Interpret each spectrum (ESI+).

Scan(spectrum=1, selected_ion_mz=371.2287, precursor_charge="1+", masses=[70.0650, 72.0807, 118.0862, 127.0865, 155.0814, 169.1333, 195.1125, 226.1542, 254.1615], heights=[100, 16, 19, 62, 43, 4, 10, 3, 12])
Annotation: Likely formula C17H30N4O5 ([M+H]+, ion C17H31N4O5+). Likely class: Polypeptides. Retention time: 5.1 min. CE 50.
Peaks: 70.0650 = C4H8N+; 72.0807 = C4H10N+; 118.0862 = C5H12NO2+; 127.0865 = C6H11N2O+; 155.0814 = C7H11N2O2+; 169.1333 = C9H17N2O+; 195.1125 = C10H15N2O2+ (C7H16N2O3 lost); 254.1615 = C13H22N2O3+•
Ranked candidates for C17H30N4O5 [M+H]+: CC(C)C(NC(=O)C(NC(=O)C1CCCN1C(=O)CN)C(C)C)C(=O)O (in silico) (22%); not listed (78%)

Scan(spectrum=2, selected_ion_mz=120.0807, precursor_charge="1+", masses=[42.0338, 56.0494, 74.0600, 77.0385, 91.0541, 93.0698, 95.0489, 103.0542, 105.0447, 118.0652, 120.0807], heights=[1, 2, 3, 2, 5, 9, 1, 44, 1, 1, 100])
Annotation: Composition C8H10N+; not identified further. Possibly formed in the source. Retention time: 5.1 min. CE 50.
Peaks: 56.0494 = C3H6N+ (C5H4 lost); 77.0385 = C6H5+ (C2H5N lost); 91.0541 = C7H7+ (CH3N lost); 93.0698 = C7H9+ (HCN lost); 103.0542 = C8H7+ (NH3 lost); 120.0807 = C8H10N+ (precursor)

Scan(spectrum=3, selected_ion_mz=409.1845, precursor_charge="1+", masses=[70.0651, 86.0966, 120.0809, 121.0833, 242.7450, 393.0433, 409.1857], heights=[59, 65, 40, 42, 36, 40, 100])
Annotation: Likely formula C17H30N4O5 ([M+K]+, ion C17H30KN4O5+). Likely class: Polypeptides. This ion alone may not settle the call. Retention time: 5.1 min. CE 50.
Peaks: 70.0651 = C4H8N+; 86.0966 = C5H12N+; 120.0809 = C8H10N+; 409.1857 = C17H30KN4O5+ (precursor)

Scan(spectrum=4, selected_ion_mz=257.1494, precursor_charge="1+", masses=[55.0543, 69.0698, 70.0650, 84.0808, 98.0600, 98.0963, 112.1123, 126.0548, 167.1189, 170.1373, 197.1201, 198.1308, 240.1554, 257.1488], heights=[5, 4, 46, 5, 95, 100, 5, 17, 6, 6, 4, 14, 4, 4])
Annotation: Composition C12H21N2O4+; not identified further. Likely class: Carboxylic acids and derivatives. Retention time: 5.1 min. CE 50.
Peaks: 55.0543 = C4H7+; 70.0650 = C4H8N+ (C8H13NO4 lost); 84.0808 = C5H10N+ (C7H11NO4 lost); 98.0600 = C5H8NO+ (C7H13NO3 lost); 98.0963 = C6H12N+ (C6H9NO4 lost); 112.1123 = C7H14N+ (C5H7NO4 lost); 126.0548 = C6H8NO2+ (C6H13NO2 lost); 257.1488 = C12H21N2O4+ (precursor)
Ranked candidates for C12H20N2O4 [M+H]+: CCC(C)C(NC(=O)C1CCCN1C=O)C(=O)O (in silico) (6%); CC(C)CC(NC(=O)C1CCCN1C=O)C(=O)O (in silico) (4%); not listed (90%)

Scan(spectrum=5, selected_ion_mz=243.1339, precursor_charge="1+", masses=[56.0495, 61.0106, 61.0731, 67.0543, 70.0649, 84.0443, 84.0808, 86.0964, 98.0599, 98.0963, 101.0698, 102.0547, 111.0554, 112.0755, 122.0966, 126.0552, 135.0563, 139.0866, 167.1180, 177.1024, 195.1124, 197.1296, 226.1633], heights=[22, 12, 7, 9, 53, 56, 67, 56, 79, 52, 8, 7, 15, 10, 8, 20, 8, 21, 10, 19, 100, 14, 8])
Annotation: Composition C11H19N2O4+; not identified further. Retention time: 5.2 min. CE 50.
Peaks: 56.0495 = C3H6N+ (C8H13NO4 lost); 67.0543 = C5H7+ (C6H12N2O4 lost); 70.0649 = C4H8N+ (C7H11NO4 lost); 84.0443 = C4H6NO+ (C7H13NO3 lost); 84.0808 = C5H10N+ (C6H9NO4 lost); 86.0964 = C5H12N+ (C6H7NO4 lost); 98.0599 = C5H8NO+ (C6H11NO3 lost); 98.0963 = C6H12N+ (C5H7NO4 lost); 102.0547 = C4H8NO2+ (C7H11NO2 lost); 111.0554 = C5H7N2O+ (C6H12O3 lost); 112.0755 = C6H10NO+ (C5H9NO3 lost); 122.0966 = C8H12N+ (C3H7NO4 lost); 126.0552 = C6H8NO2+ (C5H11NO2 lost); 139.0866 = C7H11N2O+ (C4H8O3 lost); 167.1180 = C9H15N2O+ (C2H4O3 lost); 177.1024 = C10H13N2O+ (CH6O3 lost); 195.1124 = C10H15N2O2+ (CH4O2 lost)

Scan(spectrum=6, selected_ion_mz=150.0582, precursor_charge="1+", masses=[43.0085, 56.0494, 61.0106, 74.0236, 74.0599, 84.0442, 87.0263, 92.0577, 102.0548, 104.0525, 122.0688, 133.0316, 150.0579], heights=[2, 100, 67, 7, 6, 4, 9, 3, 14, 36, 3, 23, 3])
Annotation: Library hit: Methionine; C5H11NO2S; [M+H]+; C(=O)(O)C(N)CCSC. Belongs to Carboxylic acids and derivatives. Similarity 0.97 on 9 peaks. Retention time: 5.2 min. CE 50.
Peaks: 56.0494 = C3H6N+ (C2H6O2S lost); 61.0106 = C2H5S+ (C3H7NO2 lost); 74.0236 = C2H4NO2+ (C3H8S lost); 74.0599 = C3H8NO+ (C2H4OS lost); 84.0442 = C4H6NO+ (CH6OS lost); 87.0263 = C4H7S+ (CH5NO2 lost); 102.0548 = C4H8NO2+ (CH4S lost); 104.0525 = C4H10NS+ (CH2O2 lost); 133.0316 = C5H9O2S+ (NH3 lost); 150.0579 = C5H12NO2S+ (precursor)

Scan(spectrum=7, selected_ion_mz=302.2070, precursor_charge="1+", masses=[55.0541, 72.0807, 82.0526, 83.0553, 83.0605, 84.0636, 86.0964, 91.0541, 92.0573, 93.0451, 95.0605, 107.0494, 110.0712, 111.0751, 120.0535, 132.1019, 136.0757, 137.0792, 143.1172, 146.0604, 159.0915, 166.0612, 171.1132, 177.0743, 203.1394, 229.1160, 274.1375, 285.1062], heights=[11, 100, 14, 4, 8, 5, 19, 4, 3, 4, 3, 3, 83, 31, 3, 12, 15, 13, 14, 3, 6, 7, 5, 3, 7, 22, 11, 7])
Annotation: Likely formula C14H27N3O4 ([M+H]+, ion C14H28N3O4+). Likely class: Polypeptides. Retention time: 5.2 min. CE 50.
Peaks: 55.0541 = C4H7+; 72.0807 = C4H10N+; 83.0605 = C4H7N2+; 86.0964 = C5H12N+; 91.0541 = C7H7+; 93.0451 = C5H5N2+; 110.0712 = C5H8N3+ (C9H20O4 lost); 132.1019 = C6H14NO2+ (C8H14N2O2 lost); 136.0757 = C8H10NO+ (C6H18N2O3 lost); 143.1172 = C7H15N2O+ (C7H13NO3 lost); 159.0915 = C10H11N2+ (C4H17NO4 lost); 166.0612 = C7H8N3O2+ (C7H20O2 lost); 171.1132 = C8H15N2O2+ (C6H13NO2 lost); 203.1394 = C9H19N2O3+ (C5H9NO lost)
Ranked candidates for C14H27N3O4 [M+H]+: Val-Ala-Ile, CCC(C)C(NC(=O)C(C)NC(=O)C(N)C(C)C)C(=O)O (22%); Val-Ala-Leu, CC(C)CC(NC(=O)C(C)NC(=O)C(N)C(C)C)C(=O)O (11%); not listed (67%)

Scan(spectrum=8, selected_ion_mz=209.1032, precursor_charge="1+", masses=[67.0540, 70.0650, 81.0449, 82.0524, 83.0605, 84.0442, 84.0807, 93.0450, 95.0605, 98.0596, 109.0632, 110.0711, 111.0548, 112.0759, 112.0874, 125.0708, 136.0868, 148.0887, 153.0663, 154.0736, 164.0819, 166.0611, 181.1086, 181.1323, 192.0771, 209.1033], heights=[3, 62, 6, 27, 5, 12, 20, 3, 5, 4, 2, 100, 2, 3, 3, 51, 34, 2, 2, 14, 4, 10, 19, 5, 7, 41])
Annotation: Composition C9H13N4O2+; not identified further. Likely class: Carboxylic acids and derivatives. Retention time: 5.2 min. CE 50.
Peaks: 70.0650 = C4H8N+ (C5H5N3O2 lost); 81.0449 = C4H5N2+ (C5H8N2O2 lost); 83.0605 = C4H7N2+ (C5H6N2O2 lost); 84.0442 = C4H6NO+ (C5H7N3O lost); 84.0807 = C5H10N+ (C4H3N3O2 lost); 95.0605 = C5H7N2+ (C4H6N2O2 lost); 98.0596 = C5H8NO+ (C4H5N3O lost); 110.0711 = C5H8N3+ (C4H5NO2 lost); 125.0708 = C6H9N2O+ (C3H4N2O lost); 136.0868 = C7H10N3+ (C2H3NO2 lost); 154.0736 = C7H10N2O2+•; 164.0819 = C8H10N3O+ (CH3NO lost); 166.0611 = C7H8N3O2+ (C2H5N lost); 181.1086 = C8H13N4O+ (CO lost); 192.0771 = C9H10N3O2+ (NH3 lost); 209.1033 = C9H13N4O2+ (precursor)

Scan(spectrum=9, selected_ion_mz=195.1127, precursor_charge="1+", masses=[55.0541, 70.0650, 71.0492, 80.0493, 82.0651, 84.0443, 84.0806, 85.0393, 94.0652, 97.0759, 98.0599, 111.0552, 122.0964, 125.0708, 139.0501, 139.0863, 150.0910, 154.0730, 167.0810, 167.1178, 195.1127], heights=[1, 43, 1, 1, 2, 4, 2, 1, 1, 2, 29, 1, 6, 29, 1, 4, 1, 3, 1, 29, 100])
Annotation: Composition C10H15N2O2+; not identified further. Likely class: Carboxylic acids and derivatives. Retention time: 5.2 min. CE 50.
Peaks: 70.0650 = C4H8N+ (C6H7NO2 lost); 84.0443 = C4H6NO+ (C6H9NO lost); 84.0806 = C5H10N+ (C5H5NO2 lost); 97.0759 = C5H9N2+ (C5H6O2 lost); 98.0599 = C5H8NO+ (C5H7NO lost); 122.0964 = C8H12N+ (C2H3NO2 lost); 125.0708 = C6H9N2O+ (C4H6O lost); 139.0863 = C7H11N2O+ (C3H4O lost); 167.1178 = C9H15N2O+ (CO lost); 195.1127 = C10H15N2O2+ (precursor)

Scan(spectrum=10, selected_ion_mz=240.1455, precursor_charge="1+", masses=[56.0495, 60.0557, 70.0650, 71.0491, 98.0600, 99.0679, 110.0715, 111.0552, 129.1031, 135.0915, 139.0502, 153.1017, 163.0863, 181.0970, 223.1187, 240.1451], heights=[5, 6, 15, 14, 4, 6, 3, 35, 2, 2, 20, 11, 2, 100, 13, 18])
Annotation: Likely formula C10H17N5O2 ([M+H]+, ion C10H18N5O2+). Retention time: 5.2 min. CE 50.
Peaks: 56.0495 = C3H6N+ (C7H12N4O2 lost); 70.0650 = C4H8N+ (C6H10N4O2 lost); 71.0491 = C4H7O+ (C6H11N5O lost); 111.0552 = C5H7N2O+ (C5H11N3O lost); 139.0502 = C6H7N2O2+ (C4H11N3 lost); 153.1017 = C8H13N2O+ (C2H5N3O lost); 181.0970 = C9H13N2O2+ (CH5N3 lost); 223.1187 = C10H15N4O2+ (NH3 lost); 240.1451 = C10H18N5O2+ (precursor)

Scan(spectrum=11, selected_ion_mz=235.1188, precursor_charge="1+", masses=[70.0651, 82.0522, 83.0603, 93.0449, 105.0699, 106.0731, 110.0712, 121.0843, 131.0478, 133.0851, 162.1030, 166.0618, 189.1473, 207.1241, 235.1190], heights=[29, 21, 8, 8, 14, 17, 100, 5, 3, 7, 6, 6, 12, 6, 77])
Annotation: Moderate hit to Cyclo(his-pro), O=C1NC(Cc2cnc[nH]2)C(=O)N2CCCC12; C11H14N4O2 as [M+H]+. The formula is firmer than the structure. Belongs to Carboxylic acids and derivatives. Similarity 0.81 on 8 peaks. Retention time: 5.2 min. CE 50.
Peaks: 70.0651 = C4H8N+ (C7H7N3O2 lost); 83.0603 = C4H7N2+ (C7H8N2O2 lost); 93.0449 = C5H5N2+ (C6H10N2O2 lost); 110.0712 = C5H8N3+ (C6H7NO2 lost); 162.1030 = C9H12N3+ (C2H3NO2 lost); 166.0618 = C7H8N3O2+ (C4H7N lost); 207.1241 = C10H15N4O+ (CO lost); 235.1190 = C11H15N4O2+ (precursor)

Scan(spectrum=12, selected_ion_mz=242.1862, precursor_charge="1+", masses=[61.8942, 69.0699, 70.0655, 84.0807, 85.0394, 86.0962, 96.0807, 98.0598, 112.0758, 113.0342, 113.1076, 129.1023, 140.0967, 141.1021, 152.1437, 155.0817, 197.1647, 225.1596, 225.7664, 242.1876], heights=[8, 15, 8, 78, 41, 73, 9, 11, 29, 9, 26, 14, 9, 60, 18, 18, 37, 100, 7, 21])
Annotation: Likely formula C12H23N3O2 ([M+H]+, ion C12H24N3O2+). Retention time: 5.2 min. CE 50.
Peaks: 69.0699 = C5H9+ (C7H15N3O2 lost); 70.0655 = C4H8N+ (C8H16N2O2 lost); 84.0807 = C5H10N+ (C7H14N2O2 lost); 85.0394 = C3H5N2O+ (C9H19NO lost); 86.0962 = C5H12N+ (C7H12N2O2 lost); 96.0807 = C6H10N+ (C6H14N2O2 lost); 98.0598 = C5H8NO+ (C7H16N2O lost); 112.0758 = C6H10NO+ (C6H14N2O lost); 113.0342 = C4H5N2O2+ (C8H19N lost); 113.1076 = C6H13N2+ (C6H11NO2 lost); 129.1023 = C6H13N2O+ (C6H11NO lost); 141.1021 = C7H13N2O+ (C5H11NO lost); 152.1437 = C10H18N+ (C2H6N2O2 lost); 155.0817 = C7H11N2O2+ (C5H13N lost); 197.1647 = C11H21N2O+ (CH3NO lost); 225.1596 = C12H21N2O2+ (NH3 lost); 242.1876 = C12H24N3O2+ (precursor)
Ranked candidates for C12H23N3O2 [M+H]+: 3-(4-aminobutyl)-6-(2-methylpropyl)piperazine-2,5-dione, CC(C)CC1NC(=O)C(CCCCN)NC1=O (34%); 3-(4-aminobutyl)-6-[(2S)-butan-2-yl]piperazine-2,5-dione, CCC(C)C1NC(=O)C(CCCCN)NC1=O (in silico) (12%); not listed (54%)

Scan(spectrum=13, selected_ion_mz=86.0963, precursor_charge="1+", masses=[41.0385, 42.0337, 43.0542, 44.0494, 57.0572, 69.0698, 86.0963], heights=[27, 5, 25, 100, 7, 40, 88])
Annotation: Composition C5H12N+; not identified further. Possibly formed in the source. Retention time: 5.2 min. CE 50.
Peaks: 41.0385 = C3H5+ (C2H7N lost); 42.0337 = C2H4N+ (C3H8 lost); 43.0542 = C3H7+ (C2H5N lost); 44.0494 = C2H6N+ (C3H6 lost); 69.0698 = C5H9+ (NH3 lost); 86.0963 = C5H12N+ (precursor)

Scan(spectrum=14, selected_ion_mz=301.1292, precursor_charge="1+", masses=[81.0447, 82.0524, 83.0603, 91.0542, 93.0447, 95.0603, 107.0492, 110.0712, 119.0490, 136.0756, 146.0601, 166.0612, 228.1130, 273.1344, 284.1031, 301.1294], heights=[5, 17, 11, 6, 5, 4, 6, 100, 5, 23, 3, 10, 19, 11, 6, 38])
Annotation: Likely formula C15H16N4O3 ([M+H]+, ion C15H17N4O3+). Likely class: Carboxylic acids and derivatives. Retention time: 5.2 min. CE 50.
Peaks: 81.0447 = C4H5N2+; 83.0603 = C4H7N2+; 91.0542 = C7H7+; 93.0447 = C5H5N2+; 95.0603 = C5H7N2+; 107.0492 = C7H7O+ (C8H10N4O2 lost); 110.0712 = C5H8N3+ (C10H9NO3 lost); 119.0490 = C8H7O+ (C7H10N4O2 lost); 136.0756 = C8H10NO+ (C7H7N3O2 lost); 166.0612 = C7H8N3O2+ (C8H9NO lost); 228.1130 = C13H14N3O+ (C2H3NO2 lost); 273.1344 = C14H17N4O2+ (CO lost); 284.1031 = C15H14N3O3+ (NH3 lost); 301.1294 = C15H17N4O3+ (precursor)
Ranked candidates: O=C1NC(Cc2cnc[nH]2)C(=O)NC1Cc1ccc(O)cc1 as [M+H]+ (in silico) (19%); YH dipeptide, NC(Cc1ccc(O)cc1)C(=O)NC(Cc1cnc[nH]1)C(=O)O as [M+H-H2O]+ (5%); not listed (76%)

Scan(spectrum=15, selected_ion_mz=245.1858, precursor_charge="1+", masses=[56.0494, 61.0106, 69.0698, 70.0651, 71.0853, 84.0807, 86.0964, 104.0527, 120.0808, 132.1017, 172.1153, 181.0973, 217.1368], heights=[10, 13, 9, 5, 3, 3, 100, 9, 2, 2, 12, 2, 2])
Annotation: Likely formula C12H24N2O3 ([M+H]+, ion C12H25N2O3+). Likely class: Carboxylic acids and derivatives. Retention time: 5.2 min. CE 50.
Peaks: 56.0494 = C3H6N+ (C9H19NO3 lost); 69.0698 = C5H9+ (C7H16N2O3 lost); 70.0651 = C4H8N+ (C8H17NO3 lost); 86.0964 = C5H12N+ (C7H13NO3 lost)

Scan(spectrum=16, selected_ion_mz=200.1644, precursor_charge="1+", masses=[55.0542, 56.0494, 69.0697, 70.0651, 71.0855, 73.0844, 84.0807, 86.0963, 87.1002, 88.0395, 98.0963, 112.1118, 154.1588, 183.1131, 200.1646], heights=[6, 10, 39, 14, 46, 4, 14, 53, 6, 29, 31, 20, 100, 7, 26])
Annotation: Likely formula C11H21NO2 ([M+H]+, ion C11H22NO2+). Retention time: 5.2 min. CE 50.
Peaks: 55.0542 = C4H7+ (C7H15NO2 lost); 56.0494 = C3H6N+ (C8H16O2 lost); 69.0697 = C5H9+ (C6H13NO2 lost); 70.0651 = C4H8N+ (C7H14O2 lost); 71.0855 = C5H11+ (C6H11NO2 lost); 84.0807 = C5H10N+ (C6H12O2 lost); 86.0963 = C5H12N+ (C6H10O2 lost); 88.0395 = C3H6NO2+ (C8H16 lost); 98.0963 = C6H12N+ (C5H10O2 lost); 112.1118 = C7H14N+ (C4H8O2 lost); 154.1588 = C10H20N+ (CH2O2 lost); 200.1646 = C11H22NO2+ (precursor)

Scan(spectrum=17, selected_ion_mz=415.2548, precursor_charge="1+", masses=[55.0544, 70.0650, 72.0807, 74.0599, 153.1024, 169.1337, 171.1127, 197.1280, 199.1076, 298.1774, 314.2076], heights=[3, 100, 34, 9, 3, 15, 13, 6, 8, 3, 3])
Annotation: Likely formula C19H34N4O6 ([M+H]+, ion C19H35N4O6+). Likely class: Polypeptides. Retention time: 5.2 min. CE 50.
Peaks: 70.0650 = C4H8N+; 72.0807 = C4H10N+; 74.0599 = C3H8NO+; 169.1337 = C9H17N2O+; 171.1127 = C8H15N2O2+; 197.1280 = C10H17N2O2+; 199.1076 = C9H15N2O3+
Ranked candidates for C19H34N4O6 [M+H]+: CC(C)C(NC(=O)C(NC(=O)C1CCCN1C(=O)C(N)C(C)O)C(C)C)C(=O)O (in silico) (21%); not listed (79%)

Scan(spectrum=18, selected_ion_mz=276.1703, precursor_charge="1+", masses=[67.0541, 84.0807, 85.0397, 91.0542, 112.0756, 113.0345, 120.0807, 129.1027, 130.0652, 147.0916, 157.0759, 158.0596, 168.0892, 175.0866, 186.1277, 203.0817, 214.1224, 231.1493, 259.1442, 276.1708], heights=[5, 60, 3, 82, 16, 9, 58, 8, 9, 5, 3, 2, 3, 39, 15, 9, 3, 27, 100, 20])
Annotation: Composition C15H22N3O2+; not identified further. Likely class: Carboxylic acids and derivatives. Retention time: 5.2 min. CE 50.
Peaks: 67.0541 = C5H7+; 84.0807 = C5H10N+ (C10H12N2O2 lost); 91.0542 = C7H7+ (C8H15N3O2 lost); 112.0756 = C6H10NO+ (C9H12N2O lost); 113.0345 = C4H5N2O2+ (C11H17N lost); 120.0807 = C8H10N+ (C7H12N2O2 lost); 129.1027 = C6H13N2O+ (C9H9NO lost); 130.0652 = C9H8N+ (C6H14N2O2 lost); 147.0916 = C9H11N2+ (C6H11NO2 lost); 175.0866 = C10H11N2O+ (C5H11NO lost); 186.1277 = C13H16N+ (C2H6N2O2 lost); 203.0817 = C11H11N2O2+ (C4H11N lost); 231.1493 = C14H19N2O+ (CH3NO lost); 259.1442 = C15H19N2O2+ (NH3 lost); 276.1708 = C15H22N3O2+ (precursor)

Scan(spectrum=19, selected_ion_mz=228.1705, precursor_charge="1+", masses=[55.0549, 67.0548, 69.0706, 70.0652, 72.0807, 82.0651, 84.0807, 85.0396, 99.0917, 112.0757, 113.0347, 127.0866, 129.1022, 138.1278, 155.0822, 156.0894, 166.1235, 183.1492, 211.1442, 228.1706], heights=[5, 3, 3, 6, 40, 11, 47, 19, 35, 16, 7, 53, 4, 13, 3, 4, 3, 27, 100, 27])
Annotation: Composition C11H22N3O2+; not identified further. Likely class: Carboxylic acids and derivatives. Retention time: 5.2 min. CE 50.
Peaks: 55.0549 = C4H7+ (C7H15N3O2 lost); 70.0652 = C4H8N+ (C7H14N2O2 lost); 72.0807 = C4H10N+ (C7H12N2O2 lost); 82.0651 = C5H8N+ (C6H14N2O2 lost); 84.0807 = C5H10N+ (C6H12N2O2 lost); 85.0396 = C3H5N2O+ (C8H17NO lost); 99.0917 = C5H11N2+ (C6H11NO2 lost); 112.0757 = C6H10NO+ (C5H12N2O lost); 113.0347 = C4H5N2O2+ (C7H17N lost); 127.0866 = C6H11N2O+ (C5H11NO lost); 138.1278 = C9H16N+ (C2H6N2O2 lost); 183.1492 = C10H19N2O+ (CH3NO lost); 211.1442 = C11H19N2O2+ (NH3 lost); 228.1706 = C11H22N3O2+ (precursor)
Ranked candidates for C11H21N3O2 [M+H]+: 3-(4-aminobutyl)-6-propan-2-ylpiperazine-2,5-dione, CC(C)C1NC(=O)C(CCCCN)NC1=O (in silico) (10%); not listed (90%)

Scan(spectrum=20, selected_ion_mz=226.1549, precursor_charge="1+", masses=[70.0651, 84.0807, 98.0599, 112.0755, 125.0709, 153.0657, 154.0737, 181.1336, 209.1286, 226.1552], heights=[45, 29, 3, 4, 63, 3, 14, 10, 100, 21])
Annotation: Likely formula C11H19N3O2 ([M+H]+, ion C11H20N3O2+). Likely class: Carboxylic acids and derivatives. Retention time: 5.2 min. CE 50.
Peaks: 70.0651 = C4H8N+ (C7H12N2O2 lost); 84.0807 = C5H10N+ (C6H10N2O2 lost); 125.0709 = C6H9N2O+ (C5H11NO lost); 154.0737 = C7H10N2O2+•; 181.1336 = C10H17N2O+ (CH3NO lost); 209.1286 = C11H17N2O2+ (NH3 lost); 226.1552 = C11H20N3O2+ (precursor)
Ranked candidates for C11H19N3O2 [M+H]+: NCCCCC1NC(=O)C2CCCN2C1=O (30%); not listed (70%)

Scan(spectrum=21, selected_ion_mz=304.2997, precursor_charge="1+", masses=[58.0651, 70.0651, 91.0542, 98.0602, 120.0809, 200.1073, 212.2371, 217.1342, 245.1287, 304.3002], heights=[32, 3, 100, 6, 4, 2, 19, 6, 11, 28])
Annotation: Composition C21H38N+; not identified further. Likely class: Benzene and substituted derivatives. Retention time: 5.2 min. CE 50.
Peaks: 58.0651 = C3H8N+; 91.0542 = C7H7+; 212.2371 = C14H30N+ (C7H8 lost); 304.3002 = C21H38N+ (precursor)

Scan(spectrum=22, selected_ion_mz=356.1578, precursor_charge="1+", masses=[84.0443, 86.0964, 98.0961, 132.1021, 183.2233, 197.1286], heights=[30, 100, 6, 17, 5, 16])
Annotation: Likely formula C14H27N3O5 ([M+K]+, ion C14H27KN3O5+). This ion alone may not settle the call. Retention time: 5.2 min. CE 50.
Peaks: 84.0443 = C4H6NO+; 86.0964 = C5H12N+; 98.0961 = C6H12N+; 132.1021 = C6H14NO2+; 197.1286 = C10H17N2O2+ (C4H10KNO3 lost)

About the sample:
Acquired on: Thermo Orbitrap Exploris 240
Run type: pooled QC
Run details: material: Bacterial cells
Data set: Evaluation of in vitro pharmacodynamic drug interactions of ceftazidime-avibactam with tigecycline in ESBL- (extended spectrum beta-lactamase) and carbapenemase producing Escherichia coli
